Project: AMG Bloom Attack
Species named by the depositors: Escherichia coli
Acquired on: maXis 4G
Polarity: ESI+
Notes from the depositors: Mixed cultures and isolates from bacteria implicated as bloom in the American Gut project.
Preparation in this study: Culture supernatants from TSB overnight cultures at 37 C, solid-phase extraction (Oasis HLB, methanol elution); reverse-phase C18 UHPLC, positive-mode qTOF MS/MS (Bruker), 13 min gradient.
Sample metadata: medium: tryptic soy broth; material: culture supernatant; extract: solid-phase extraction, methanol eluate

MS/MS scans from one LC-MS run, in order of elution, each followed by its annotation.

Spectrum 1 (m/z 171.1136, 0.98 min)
84.9582/5, 86.0974/20 C5H12N+ (loss of C3H3NO2), 97.0634/8 C6H9O+ (loss of C2H6N2O), 101.0360/2 C3H5N2O2+ (loss of C5H10), 114.0420/3, 114.0914/5 C6H12NO+ (loss of C2H3NO), 115.0475/2, 115.0807/2, 115.1246/3, 116.0017/2, 126.0931/15, 127.0078/2, 143.1159/6 C7H15N2O+ (loss of CO), 160.0361/3, 169.0058/3, 171.1138/100 precursor
Annotation: Likely formula C8H14N2O2 ([M+H]+, ion C8H15N2O2+).

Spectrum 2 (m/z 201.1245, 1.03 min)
79.0529/3 C6H7+ (loss of C3H10N2O3), 85.0387/4 C3H5N2O+ (loss of C6H12O2), 86.0967/42 C5H12N+ (loss of C4H5NO3), 87.0534/4, 99.0577/8, 114.0928/7 C6H12NO+ (loss of C3H5NO2), 124.0806/3, 127.0929/4, 128.1083/13 C7H14NO+ (loss of C2H3NO2), 129.1037/4, 141.1039/9, 155.0812/42 C7H11N2O2+ (loss of C2H6O), 155.1157/2, 156.1018/5 C8H14NO2+ (loss of CH3NO), 173.1289/33 C8H17N2O2+ (loss of CO), 174.1317/2, 175.1237/3, 176.9839/8, 181.1055/2, 183.1126/18 C9H15N2O2+ (loss of H2O), 184.1089/4, 201.1243/100 precursor
Annotation: Composition C9H17N2O3+; not identified further.

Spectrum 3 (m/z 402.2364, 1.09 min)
86.0957/50 C5H12N+, 87.0549/8 C3H7N2O+, 88.0423/4, 110.0704/8 C5H8N3+, 129.1028/29 C6H13N2O+, 133.0610/100 C4H9N2O3+, 134.0629/6, 143.1148/8, 157.0994/9 C12H13+, 171.1139/69 C8H15N2O2+, 215.1010/12 C9H15N2O4+ (loss of C8H17N3O2), 225.1578/11, 232.1297/71 C9H18N3O4+ (loss of C8H14N2O2), 233.1332/10, 235.1071/15, 242.1881/12, 270.1819/57 C13H24N3O3+ (loss of C4H8N2O3), 271.1858/9, 272.1229/4 C11H18N3O5+ (loss of C6H14N2O), 289.1518/33, 385.2086/15 C17H29N4O6+ (loss of NH3), 402.2342/43 precursor
Annotation: Likely formula C17H31N5O6 ([M+H]+, ion C17H32N5O6+).
Structure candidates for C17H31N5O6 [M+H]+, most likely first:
CCC(C)C(N)C(=O)NCC(=O)NC(C(=O)NC(CC(N)=O)C(=O)O)C(C)C (in silico): 0.07
CC(C)CC(N)C(=O)NCC(=O)NC(C(=O)NC(CC(N)=O)C(=O)O)C(C)C (in silico): 0.05
something else: 0.88
